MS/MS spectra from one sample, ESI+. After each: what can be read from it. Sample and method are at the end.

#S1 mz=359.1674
m/z 359.1678 intensité 67 C15H28NaO8+ (precursor), m/z 287.1463 intensité 100 C12H24NaO6+ (C3H4O2 lost), m/z 215.1248 intensité 5 C9H20NaO4+
ID: Ion C15H28NaO8+, likely [M+Na]+ of C15H28O8; structure open. Retention 516 s.
Chance of each structure for C15H28O8 [M+Na]+: C=COCCOCCOCCOCCOCCOCCC(=O)O (12%) | other (88%)

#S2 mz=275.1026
m/z 275.1030 intensité 44 C14H15N2O4+ (precursor), m/z 257.0923 intensité 99 C14H13N2O3+ (H2O lost), m/z 247.1087 intensité 10, m/z 246.0626 intensité 3, m/z 233.1137 intensité 2, m/z 230.1167 intensité 3,
m/z 229.0972 intensité 99 C13H13N2O2+ (CH2O2 lost), m/z 229.0615 intensité 4 C12H9N2O3+ (C2H6O lost), m/z 214.0863 intensité 100 C13H12NO2+ (CH3NO2 lost), m/z 203.1181 intensité 3, m/z 201.1025 intensité 18 C12H13N2O+ (C2H2O3 lost), m/z 191.0451 intensité 18 C9H7N2O3+ (C5H8O lost),
m/z 189.1023 intensité 43 C11H13N2O+ (C3H2O3 lost), m/z 187.1120 intensité 2, m/z 186.0913 intensité 4, m/z 83.0488 intensité 2
ID: Ion C14H15N2O4+, likely [M+H]+ of C14H14N2O4; structure open. Retention 519 s.

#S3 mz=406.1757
m/z 406.1761 intensité 100 C23H24N3O4+ (precursor), m/z 388.2049 intensité 3, m/z 388.1655 intensité 44 C23H22N3O3+ (H2O lost), m/z 378.1820 intensité 1, m/z 360.1707 intensité 5 C22H22N3O2+ (CH2O2 lost), m/z 347.1613 intensité 7 C21H21N3O2+•,
m/z 346.1548 intensité 57 C21H20N3O2+ (C2H4O2 lost), m/z 331.1312 intensité 1, m/z 330.1241 intensité 1, m/z 286.1810 intensité 2, m/z 152.0705 intensité 2
ID: Ion formula probably C23H24N3O4+. Retention 522 s.

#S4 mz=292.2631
m/z 292.2654 intensité 18 C19H34NO+ (precursor), m/z 278.0727 intensité 4, m/z 274.0876 intensité 3, m/z 260.0612 intensité 4, m/z 254.2236 intensité 3, m/z 232.0663 intensité 4,
m/z 228.1017 intensité 20, m/z 224.2008 intensité 64 C14H26NO+ (C5H8 lost), m/z 222.1851 intensité 38 C14H24NO+ (C5H10 lost), m/z 168.1383 intensité 14 C10H18NO+, m/z 156.1382 intensité 54 C9H18NO+, m/z 154.1226 intensité 56 C9H16NO+,
m/z 152.1438 intensité 3, m/z 138.1276 intensité 25 C9H16N+, m/z 126.1278 intensité 5 C8H16N+, m/z 100.0755 intensité 40 C5H10NO+, m/z 88.0754 intensité 37 C4H10NO+, m/z 86.0597 intensité 10 C4H8NO+,
m/z 84.0805 intensité 5 C5H10N+, m/z 71.0489 intensité 18 C4H7O+, m/z 70.0649 intensité 13 C4H8N+, m/z 69.0696 intensité 100 C5H9+
ID: Composition C19H34NO+; not identified further. Retention 524 s.

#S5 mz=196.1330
m/z 196.1333 intensité 83 C11H18NO2+ (precursor), m/z 178.1227 intensité 100 C11H16NO+ (H2O lost), m/z 152.1068 intensité 2, m/z 150.1277 intensité 2, m/z 150.0912 intensité 7 C9H12NO+ (C2H6O lost)
ID: Composition C11H18NO2+; not identified further. Retention 537 s.

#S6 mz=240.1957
m/z 240.1946 intensité 26 C14H26NO2+ (precursor), m/z 222.1489 intensité 10, m/z 212.1642 intensité 2, m/z 212.0920 intensité 2, m/z 211.0863 intensité 3, m/z 207.9887 intensité 3,
m/z 196.1694 intensité 3, m/z 194.1533 intensité 4, m/z 179.9935 intensité 4, m/z 172.1331 intensité 41 C9H18NO2+ (C5H8 lost), m/z 170.1176 intensité 10 C9H16NO2+ (C5H10 lost), m/z 152.1060 intensité 2,
m/z 116.0705 intensité 9 C5H10NO2+, m/z 104.0704 intensité 100 C4H10NO2+, m/z 102.0543 intensité 3, m/z 98.0598 intensité 6 C5H8NO+, m/z 87.0439 intensité 21 C4H7O2+, m/z 86.0598 intensité 10 C4H8NO+,
m/z 69.0697 intensité 57 C5H9+
ID: Composition C14H26NO2+; not identified further. Retention 559 s.

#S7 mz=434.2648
m/z 434.2644 intensité 89 C23H36N3O5+ (precursor), m/z 416.2544 intensité 100 C23H34N3O4+ (H2O lost), m/z 416.2084 intensité 4, m/z 416.1846 intensité 5, m/z 406.1764 intensité 3, m/z 399.2273 intensité 4 C23H31N2O4+ (H2O + NH3 lost),
m/z 392.2425 intensité 4 C22H34NO5+ (CH2N2 lost), m/z 362.2244 intensité 3, m/z 361.2202 intensité 4, m/z 346.1577 intensité 2, m/z 247.1193 intensité 2, m/z 170.1181 intensité 2,
m/z 110.0962 intensité 3, m/z 102.0660 intensité 11 C3H8N3O+
ID: Composition C23H36N3O5+; not identified further. Retention 561 s.

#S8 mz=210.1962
m/z 210.1965 intensité 70 C12H24N3+ (precursor), m/z 164.1068 intensité 2, m/z 137.1324 intensité 8 C10H17+ (C2H7N3 lost), m/z 128.0705 intensité 6, m/z 95.0853 intensité 18 C7H11+, m/z 81.0696 intensité 57 C6H9+,
m/z 74.0710 intensité 100, m/z 69.0697 intensité 18 C5H9+, m/z 57.0445 intensité 7 C2H5N2+
ID: Ion C12H24N3+, likely [M+H]+ of C12H23N3; structure open. Retention 565 s.
Chance of each structure for C12H23N3 [M+H]+: CC(C)=CCCC(C)=CCN(C)C(=N)N (in silico) (21%) | other (79%)

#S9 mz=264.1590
m/z 264.1624 intensité 14 C15H22NO3+ (precursor), m/z 246.1484 intensité 15 C15H20NO2+ (H2O lost), m/z 246.1115 intensité 6, m/z 236.0931 intensité 2, m/z 228.1407 intensité 3, m/z 218.1205 intensité 4,
m/z 210.1132 intensité 3, m/z 208.0981 intensité 3, m/z 204.1011 intensité 7 C12H14NO2+ (C3H8O lost), m/z 203.1441 intensité 2, m/z 194.1190 intensité 5, m/z 190.1216 intensité 7 C12H16NO+ (C3H6O2 lost),
m/z 176.1070 intensité 58 C11H14NO+ (C4H8O2 lost), m/z 162.0924 intensité 2, m/z 158.0962 intensité 5 C11H12N+, m/z 150.0914 intensité 9 C9H12NO+, m/z 120.0808 intensité 100 C8H10N+, m/z 110.0324 intensité 4,
m/z 109.0290 intensité 4 C6H5O2+, m/z 99.0438 intensité 10 C5H7O2+, m/z 88.0755 intensité 41 C4H10NO+, m/z 71.0489 intensité 5 C4H7O+
ID: Composition C15H22NO3+; not identified further. Retention 573 s.

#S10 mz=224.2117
m/z 224.2122 intensité 78 C13H26N3+ (precursor), m/z 192.0655 intensité 6, m/z 137.1325 intensité 5 C10H17+ (C3H9N3 lost), m/z 95.0854 intensité 15 C7H11+, m/z 88.0867 intensité 100 C3H10N3+, m/z 81.0697 intensité 36 C6H9+,
m/z 71.0602 intensité 3, m/z 69.0697 intensité 11 C5H9+
ID: Ion C13H26N3+, likely [M+H]+ of C13H25N3; structure open. Retention 585 s.

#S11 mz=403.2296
m/z 403.2302 intensité 68 C18H36NaO8+ (precursor), m/z 332.2124 intensité 15, m/z 331.2090 intensité 100 C15H32NaO6+ (C3H4O2 lost), m/z 331.1747 intensité 4, m/z 331.1599 intensité 3
ID: Ion C18H36NaO8+, likely [M+Na]+ of C18H36O8; structure open. Retention 607 s.
Chance of each structure for C18H36O8 [M+Na]+: CCC(C)COCCOCCOCCOCCOCCOCCC(=O)O (24%) | CC(O)COC(C)COC(C)COC(C)COC(C)COCCC(=O)O (23%) | CCCCCOCCOCCOCCOCCOCCOCCC(=O)O (4%) | other (49%)

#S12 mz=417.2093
m/z 417.2095 intensité 28 C18H34NaO9+ (precursor), m/z 346.1920 intensité 3, m/z 345.1883 intensité 100 C15H30NaO7+ (C3H4O2 lost), m/z 273.1672 intensité 13 C12H26NaO5+
ID: Ion C18H34NaO9+, likely [M+Na]+ of C18H34O9; structure open. Likely class: Carboxylic acids and derivatives. Retention 612 s.
Chance of each structure for C18H34O9 [M+Na]+: O=C(O)CCOCCCOCCCOCCCOCCCOCCC(=O)O (in silico) (15%) | C=CCOCCOCCOCCOCCOCCOCCOCCC(=O)O (8%) | other (77%)

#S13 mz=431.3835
m/z 413.3735 intensité 10 C24H49N2O3+ (H2O lost), m/z 395.3632 intensité 100 C24H47N2O2+ (2 H2O lost), m/z 377.3528 intensité 16 C24H45N2O+ (3 H2O lost), m/z 365.3530 intensité 7 C23H45N2O+ (CH6O3 lost), m/z 348.3260 intensité 3, m/z 342.3367 intensité 2,
m/z 324.3261 intensité 34 C21H42NO+, m/z 306.3155 intensité 10 C21H40N+, m/z 294.3148 intensité 3, m/z 137.1344 intensité 2, m/z 123.1188 intensité 3, m/z 109.1033 intensité 4,
m/z 95.0875 intensité 5, m/z 81.0717 intensité 2
ID: Ion C24H51N2O4+, likely [M+H]+ of C24H50N2O4; structure open. Retention 613 s.

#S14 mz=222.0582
m/z 204.0478 intensité 100 C11H10NOS+ (H2O lost), m/z 176.0529 intensité 24 C10H10NS+ (CH2O2 lost), m/z 162.0373 intensité 6 C9H8NS+ (C2H4O2 lost)
ID: Ion C11H12NO2S+, likely [M+H]+ of C11H11NO2S; structure open. Retention 630 s.
Chance of each structure for C11H11NO2S [M+H]+: 4-(1,3-benzothiazol-2-yl)butanoic acid, O=C(O)CCCc1nc2ccccc2s1 (25%) | other (75%)

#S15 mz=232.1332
m/z 232.1338 intensité 4 C14H18NO2+ (precursor), m/z 172.0869 intensité 3, m/z 148.0393 intensité 100 C8H6NO2+ (C6H12 lost), m/z 130.0287 intensité 9, m/z 85.1010 intensité 12 C6H13+
ID: Ion C14H18NO2+, likely [M+H]+ of C14H17NO2; structure open. Retention 631 s.

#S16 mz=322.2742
m/z 322.2740 intensité 18 C20H36NO2+ (precursor), m/z 304.1976 intensité 2, m/z 255.2155 intensité 2, m/z 254.2118 intensité 76 C15H28NO2+ (C5H8 lost), m/z 253.1998 intensité 2, m/z 252.1962 intensité 49 C15H26NO2+ (C5H10 lost),
m/z 198.1492 intensité 16 C11H20NO2+, m/z 186.1491 intensité 64 C10H20NO2+, m/z 184.1335 intensité 100 C10H18NO2+, m/z 166.1594 intensité 18 C11H20N+, m/z 152.1071 intensité 7 C9H14NO+, m/z 130.0864 intensité 59 C6H12NO2+,
m/z 118.0863 intensité 85 C5H12NO2+, m/z 116.0706 intensité 19 C5H10NO2+, m/z 101.0596 intensité 65 C5H9O2+, m/z 100.0759 intensité 2, m/z 98.0599 intensité 9 C5H8NO+, m/z 84.0807 intensité 7 C5H10N+,
m/z 84.0444 intensité 3, m/z 69.0698 intensité 71 C5H9+
ID: Ion C20H36NO2+, likely [M+H]+ of C20H35NO2; structure open. Retention 640 s.

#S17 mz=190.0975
m/z 190.0976 intensité 100 C10H12N3O+ (precursor), m/z 172.0872 intensité 5 C10H10N3+ (H2O lost), m/z 162.0910 intensité 2, m/z 162.0373 intensité 1, m/z 148.0216 intensité 1, m/z 145.1015 intensité 1,
m/z 134.0962 intensité 1 C9H12N+ (CN2O lost), m/z 121.0644 intensité 1 C8H9O+ (C2H3N3 lost), m/z 108.0441 intensité 1 C6H6NO+ (C4H6N2 lost), m/z 105.0333 intensité 1 C7H5O+ (C3H7N3 lost)
ID: Composition C10H12N3O+; not identified further. Retention 645 s.

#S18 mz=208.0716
m/z 208.0718 intensité 35 C9H10N3O3+ (precursor), m/z 190.0685 intensité 5, m/z 190.0323 intensité 4, m/z 180.0403 intensité 100 C7H6N3O3+ (C2H4 lost), m/z 162.0298 intensité 15 C7H4N3O2+ (C2H6O lost)
ID: Ion C9H10N3O3+, likely [M+H]+ of C9H9N3O3; structure open. Retention 663 s.

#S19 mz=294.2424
m/z 294.2425 intensité 11 C18H32NO2+ (precursor), m/z 205.1951 intensité 4, m/z 149.1327 intensité 3, m/z 102.0548 intensité 100 C4H8NO2+, m/z 84.0442 intensité 24 C4H6NO+
ID: Ion C18H32NO2+, likely [M+H]+ of C18H31NO2; structure open. Retention 665 s.
Chance of each structure for C18H31NO2 [M+H]+: CC(C)=CCCC(C)=CCCC(C)=CCNCCC(=O)O (in silico) (20%) | COC(=O)CNCC=C(C)CCC=C(C)CCC=C(C)C (4%) | other (76%)

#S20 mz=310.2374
m/z 310.2410 intensité 9 C18H32NO3+ (precursor), m/z 205.1953 intensité 4, m/z 149.1328 intensité 3, m/z 135.1176 intensité 2, m/z 118.0498 intensité 100 C4H8NO3+, m/z 109.1016 intensité 3,
m/z 72.0440 intensité 5 C3H6NO+
ID: Ion C18H32NO3+, likely [M+H]+ of C18H31NO3; structure open. Retention 675 s.
Chance of each structure for C18H31NO3 [M+H]+: CC(C)=CCCC(C)=CCCC(C)=CCNC(CO)C(=O)O (in silico) (17%) | other (83%)

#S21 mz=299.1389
m/z 299.1390 intensité 100 C17H19N2O3+ (precursor), m/z 285.1227 intensité 3 C16H17N2O3+ (CH2 lost), m/z 284.1159 intensité 10 C16H16N2O3+•, m/z 282.1104 intensité 4, m/z 281.1552 intensité 6, m/z 281.1276 intensité 9 C17H17N2O2+ (H2O lost),
m/z 271.1434 intensité 14 C16H19N2O2+ (CO lost), m/z 271.1080 intensité 4 C15H15N2O3+ (C2H4 lost), m/z 266.1041 intensité 3, m/z 257.0925 intensité 17 C14H13N2O3+ (C3H6 lost), m/z 256.0842 intensité 56 C14H12N2O3+•, m/z 255.0761 intensité 8 C14H11N2O3+ (C3H8 lost),
m/z 254.1167 intensité 2 C16H16NO2+ (CH3NO lost), m/z 253.1568 intensité 5, m/z 253.1300 intensité 2, m/z 253.0993 intensité 3, m/z 243.1514 intensité 3, m/z 239.1434 intensité 4,
m/z 229.0971 intensité 12 C13H13N2O2+ (C4H6O lost), m/z 228.0886 intensité 3, m/z 213.1021 intensité 3 C13H13N2O+ (C4H6O2 lost), m/z 211.1108 intensité 3 C15H15O+ (C2H4N2O2 lost)
ID: Ion C17H19N2O3+, likely [M+H]+ of C17H18N2O3; structure open. Retention 676 s.
Chance of each structure for C17H18N2O3 [M+H]+: CCCC1=CCNC2=C1C(=O)c1c(C)cc(=O)n(C)c1C2=O (13%) | CCCc1cc(=O)[nH]c2c(O)c3c(cc12)c(C)cc(=O)n3C (8%) | other (79%)

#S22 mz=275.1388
m/z 275.1409 intensité 24 C15H19N2O3+ (precursor), m/z 258.1125 intensité 100 C15H16NO3+ (NH3 lost), m/z 257.1555 intensité 6, m/z 257.1291 intensité 12 C15H17N2O2+ (H2O lost), m/z 230.1414 intensité 9, m/z 230.1177 intensité 24 C14H16NO2+ (CH3NO lost),
m/z 229.1587 intensité 4, m/z 229.1340 intensité 64 C14H17N2O+ (CH2O2 lost), m/z 229.0999 intensité 4, m/z 215.1433 intensité 5, m/z 215.1054 intensité 4, m/z 202.1227 intensité 6 C13H16NO+ (C2H3NO2 lost),
m/z 202.0863 intensité 11, m/z 200.0818 intensité 38, m/z 190.0861 intensité 4 C11H12NO2+ (C4H7NO lost), m/z 187.1124 intensité 4, m/z 174.1028 intensité 14, m/z 173.0957 intensité 4 C12H13O+,
m/z 164.0706 intensité 7 C9H10NO2+, m/z 140.0703 intensité 4 C7H10NO2+, m/z 138.0913 intensité 25 C8H12NO+, m/z 138.0549 intensité 40 C7H8NO2+
ID: Composition C15H19N2O3+; not identified further. Retention 679 s.

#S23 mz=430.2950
m/z 192.1019 intensité 9 C11H14NO2+, m/z 147.1166 intensité 7 C11H15+, m/z 145.1012 intensité 10 C11H13+, m/z 142.0862 intensité 7 C7H12NO2+, m/z 135.0806 intensité 8 C9H11O+, m/z 133.1015 intensité 8 C10H13+,
m/z 126.0909 intensité 10 C7H12NO+, m/z 124.0758 intensité 12 C7H10NO+, m/z 121.1011 intensité 9 C9H13+, m/z 121.0646 intensité 13 C8H9O+, m/z 119.0851 intensité 9 C9H11+, m/z 112.0755 intensité 100 C6H10NO+,
m/z 109.1008 intensité 11 C8H13+, m/z 109.0647 intensité 17 C7H9O+, m/z 107.0856 intensité 11 C8H11+, m/z 105.0695 intensité 7 C8H9+, m/z 96.0805 intensité 71 C6H10N+, m/z 95.0852 intensité 7 C7H11+,
m/z 95.0489 intensité 20 C6H7O+, m/z 93.0697 intensité 15 C7H9+, m/z 81.0697 intensité 8 C6H9+, m/z 81.0333 intensité 11 C5H5O+
ID: Composition C26H40NO4+; not identified further. Retention 706 s.

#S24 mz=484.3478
m/z 484.3504 intensité 6 C23H50NO9+ (precursor), m/z 452.1860 intensité 3, m/z 184.0731 intensité 18 C9H12O4+•, m/z 155.0842 intensité 4, m/z 151.1111 intensité 3, m/z 136.0739 intensité 3,
m/z 131.0702 intensité 100 C6H11O3+, m/z 117.0907 intensité 7 C6H13O2+, m/z 103.0752 intensité 18 C5H11O2+, m/z 59.0489 intensité 39 C3H7O+
ID: Ion C23H50NO9+, likely [M+NH4]+ of C23H46O9; structure open. Retention 708 s.

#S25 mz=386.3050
m/z 386.3055 intensité 33 C25H40NO2+ (precursor), m/z 269.2262 intensité 15 C20H29+, m/z 185.1324 intensité 7 C14H17+, m/z 173.1326 intensité 10 C13H17+, m/z 171.1168 intensité 8 C13H15+, m/z 159.1168 intensité 12 C12H15+,
m/z 145.1011 intensité 13 C11H13+, m/z 143.0854 intensité 7 C11H11+, m/z 133.1010 intensité 11 C10H13+, m/z 131.0854 intensité 17 C10H11+, m/z 121.1011 intensité 7 C9H13+, m/z 119.0852 intensité 8 C9H11+,
m/z 118.0860 intensité 12 C5H12NO2+, m/z 117.0697 intensité 10 C9H9+, m/z 107.0853 intensité 8 C8H11+, m/z 105.0696 intensité 12 C8H9+, m/z 95.0852 intensité 9 C7H11+, m/z 93.0696 intensité 12 C7H9+,
m/z 91.0540 intensité 10 C7H7+, m/z 81.0696 intensité 10 C6H9+, m/z 79.0540 intensité 7 C6H7+, m/z 72.0806 intensité 100 C4H10N+
ID: Composition C25H40NO2+; not identified further. Retention 711 s.

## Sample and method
Source given for the study: environmental samples
Instrument: Q Exactive
Preparation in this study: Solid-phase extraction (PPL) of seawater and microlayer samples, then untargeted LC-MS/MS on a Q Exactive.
Material: total organic matter
Extract: solid-phase extraction (PPL)
Setting: seaspray mesocosm
Study: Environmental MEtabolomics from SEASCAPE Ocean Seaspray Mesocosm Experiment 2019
